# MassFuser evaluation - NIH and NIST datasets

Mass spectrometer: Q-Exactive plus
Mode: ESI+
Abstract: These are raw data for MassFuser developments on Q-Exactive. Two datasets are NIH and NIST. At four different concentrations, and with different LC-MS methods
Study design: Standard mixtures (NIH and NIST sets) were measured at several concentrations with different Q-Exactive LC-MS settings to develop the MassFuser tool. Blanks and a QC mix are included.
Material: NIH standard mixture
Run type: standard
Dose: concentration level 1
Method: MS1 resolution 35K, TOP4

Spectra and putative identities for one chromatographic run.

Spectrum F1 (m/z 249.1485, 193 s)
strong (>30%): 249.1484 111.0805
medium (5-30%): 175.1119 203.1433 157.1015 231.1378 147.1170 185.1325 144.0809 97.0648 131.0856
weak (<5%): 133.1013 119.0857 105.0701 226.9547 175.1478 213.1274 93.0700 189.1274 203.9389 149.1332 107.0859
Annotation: C15H21O3+; most likely C15H20O3 as [M+H]+. No structure assigned. Class: Prenol lipids.
Assigned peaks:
- 249.1484 precursor
- 231.1378 C15H19O2+ (H2O lost)
- 213.1274 C15H17O+ (2 H2O lost)
- 203.1433 C14H19O+ (CH2O2 lost)
- 189.1274 C13H17O+ (C2H4O2 lost)
- 185.1325 C14H17+ (CH2O2 + H2O lost)
- 175.1478 C13H19+ (C2H2O3 lost)
- 175.1119 C12H15O+ (C3H6O2 lost)
- 157.1015 C12H13+ (C3H8O3 lost)
- 149.1332 C11H17+
- 147.1170 C11H15+
- 133.1013 C10H13+
- 131.0856 C10H11+
- 119.0857 C9H11+
- 111.0805 C7H11O+
- 107.0859 C8H11+
- 105.0701 C8H9+
- 97.0648 C6H9O+
- 93.0700 C7H9+
Candidates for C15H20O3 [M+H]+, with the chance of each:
- 0.07 3-Oxoalloalantolactone, CC1=C2CC3C(CC2(C)CCC1=O)OC(=O)C3C
- 0.03 CC1CC2OC(=O)C(C)C2CC2(C)CC(=O)C=C12
- 0.90 none of these

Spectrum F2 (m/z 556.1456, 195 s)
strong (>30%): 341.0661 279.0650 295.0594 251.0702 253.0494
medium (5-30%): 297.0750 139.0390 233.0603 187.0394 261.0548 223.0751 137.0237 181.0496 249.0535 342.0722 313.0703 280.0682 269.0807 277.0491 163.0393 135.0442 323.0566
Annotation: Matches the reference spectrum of Lithospermic acid. Formula C27H22O12, ion [M+NH4]+, structure O=C(C=Cc1ccc(O)c2c1C(C(=O)O)C(c1ccc(O)c(O)c1)O2)OC(Cc1ccc(O)c(O)c1)C(=O)O. The isomer O=C(O)C=Cc1ccc(O)c2c1C(C(=O)OC(Cc1ccc(O)c(O)c1)C(=O)O)C(c1ccc(O)c(O)c1)O2 fits about as well.
Assigned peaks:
- 341.0661 C18H13O7+
- 323.0566 C18H11O6+
- 313.0703 C17H13O6+
- 297.0750 C17H13O5+
- 295.0594 C17H11O5+
- 279.0650 C17H11O4+
- 277.0491 C17H9O4+
- 269.0807 C16H13O4+
- 261.0548 C17H9O3+
- 253.0494 C15H9O4+
- 251.0702 C16H11O3+
- 233.0603 C16H9O2+
- 223.0751 C15H11O2+
- 187.0394 C11H7O3+
- 181.0496 C9H9O4+
- 163.0393 C9H7O3+
- 139.0390 C7H7O3+
- 137.0237 C7H5O3+
- 135.0442 C8H7O2+

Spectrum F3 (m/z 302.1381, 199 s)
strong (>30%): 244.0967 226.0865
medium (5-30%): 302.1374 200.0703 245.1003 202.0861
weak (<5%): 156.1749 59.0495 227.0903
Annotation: Composition C17H20NO4+; not identified further.
Assigned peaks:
- 302.1374 precursor
- 244.0967 C14H14NO3+ (C3H6O lost)
- 226.0865 C14H12NO2+ (C3H8O2 lost)
- 202.0861 C12H12NO2+
- 200.0703 C12H10NO2+
- 59.0495 C3H7O+

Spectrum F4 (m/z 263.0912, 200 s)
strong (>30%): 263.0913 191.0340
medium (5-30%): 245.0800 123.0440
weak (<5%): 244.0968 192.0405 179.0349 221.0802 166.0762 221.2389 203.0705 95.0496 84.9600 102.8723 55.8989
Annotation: C14H15O5+; most likely C14H14O5 as [M+H]+. No structure assigned.
Assigned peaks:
- 263.0913 precursor
- 245.0800 C14H13O4+ (H2O lost)
- 191.0340 C10H7O4+ (C4H8O lost)
- 123.0440 C7H7O2+
Candidates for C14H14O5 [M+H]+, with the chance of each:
- 0.26 Khellactone, CC1(C)Oc2ccc3ccc(=O)oc3c2C(O)C1O
- 0.11 Rutaretin, CC(C)(O)C1Cc2cc3ccc(=O)oc3c(O)c2O1
- 0.09 CC1(C)Oc2ccc3c(=O)ccoc3c2C(O)C1O
- 0.05 Smyrindiol, CC(C)(O)C1Oc2cc3oc(=O)ccc3cc2C1O
- 0.03 CC1(C)Oc2cc3oc(=O)ccc3cc2C(O)C1O
- 0.46 none of these

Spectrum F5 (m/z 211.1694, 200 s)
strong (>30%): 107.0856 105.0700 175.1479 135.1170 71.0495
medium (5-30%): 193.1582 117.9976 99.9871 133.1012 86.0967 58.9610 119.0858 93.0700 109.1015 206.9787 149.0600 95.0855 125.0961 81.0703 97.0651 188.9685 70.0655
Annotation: Formula only (level 4): ion C13H23O2+; adduct uncertain.
Assigned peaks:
- 193.1582 C13H21O+ (H2O lost)
- 175.1479 C13H19+ (2 H2O lost)
- 135.1170 C10H15+ (C3H8O2 lost)
- 133.1012 C10H13+ (C3H10O2 lost)
- 125.0961 C8H13O+ (C5H10O lost)
- 109.1015 C8H13+
- 107.0856 C8H11+
- 105.0700 C8H9+
- 97.0651 C6H9O+
- 95.0855 C7H11+
- 93.0700 C7H9+
- 81.0703 C6H9+
- 71.0495 C4H7O+

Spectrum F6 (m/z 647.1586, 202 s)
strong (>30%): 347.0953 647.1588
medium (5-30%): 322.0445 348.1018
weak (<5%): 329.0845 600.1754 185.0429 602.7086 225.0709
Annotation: C28H32O16, [M+Na]+, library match (level 2). SMILES COc1cc(O)c2c(=O)c(OC3OC(CO)C(O)C(O)C3OC3OC(CO)C(O)C(O)C3O)c(-c3ccc(O)cc3)oc2c1 A positional isomer or stereoisomer could give the same spectrum.
Assigned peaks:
- 647.1588 precursor
- 347.0953 C12H20NaO10+
- 329.0845 C12H18NaO9+
- 322.0445 C16H11NaO6+•
- 185.0429 C6H10NaO5+

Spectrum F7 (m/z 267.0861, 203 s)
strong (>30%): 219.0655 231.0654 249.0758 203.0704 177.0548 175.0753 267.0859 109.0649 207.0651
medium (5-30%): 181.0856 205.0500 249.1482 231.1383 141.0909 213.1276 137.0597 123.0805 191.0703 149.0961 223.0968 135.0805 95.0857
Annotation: Composition C13H15O6+; not identified further.
Assigned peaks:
- 267.0859 precursor
- 249.0758 C13H13O5+ (H2O lost)
- 231.0654 C13H11O4+ (2 H2O lost)
- 223.0968 C12H15O4+ (CO2 lost)
- 219.0655 C12H11O4+ (CH4O2 lost)
- 207.0651 C11H11O4+ (C2H4O2 lost)
- 205.0500 C11H9O4+ (C2H6O2 lost)
- 203.0704 C12H11O3+ (CH2O2 + H2O lost)
- 191.0703 C11H11O3+ (C2H4O3 lost)
- 181.0856 C10H13O3+ (C3H2O3 lost)
- 177.0548 C10H9O3+ (C3H6O3 lost)
- 175.0753 C11H11O2+ (C2H4O4 lost)
- 149.0961 C10H13O+
- 137.0597 C8H9O2+
- 135.0805 C9H11O+
- 123.0805 C8H11O+
- 109.0649 C7H9O+
- 95.0857 C7H11+

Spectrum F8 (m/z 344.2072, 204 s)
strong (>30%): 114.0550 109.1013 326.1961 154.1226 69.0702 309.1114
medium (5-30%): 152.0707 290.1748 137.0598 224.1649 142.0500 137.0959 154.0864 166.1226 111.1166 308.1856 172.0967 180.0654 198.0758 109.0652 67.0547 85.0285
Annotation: Level 2: 3-hydroxy-6-[[(E)-3-hydroxy-2,4-dimethylhept-4-enoyl]amino]-2,4-dimethyl-5-oxohexanoic acid | C17H29NO6 | [M+H]+ | CCC=C(C)C(O)C(C)C(=O)NCC(=O)C(C)C(O)C(C)C(=O)O. Class: Organic acids and derivatives / Hydroxy acids and derivatives.
Assigned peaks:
- 326.1961 C17H28NO5+ (H2O lost)
- 308.1856 C17H26NO4+ (2 H2O lost)
- 290.1748 C17H24NO3+ (3 H2O lost)
- 224.1649 C13H22NO2+
- 198.0758 C9H12NO4+
- 180.0654 C9H10NO3+
- 172.0967 C8H14NO3+
- 166.1226 C10H16NO+
- 154.1226 C9H16NO+
- 154.0864 C8H12NO2+
- 152.0707 C8H10NO2+
- 142.0500 C6H8NO3+
- 137.0959 C9H13O+
- 137.0598 C8H9O2+
- 114.0550 C5H8NO2+
- 111.1166 C8H15+
- 109.1013 C8H13+
- 109.0652 C7H9O+
- 85.0285 C4H5O2+
- 69.0702 C5H9+ from *C(C)=CCC
- 67.0547 C5H7+
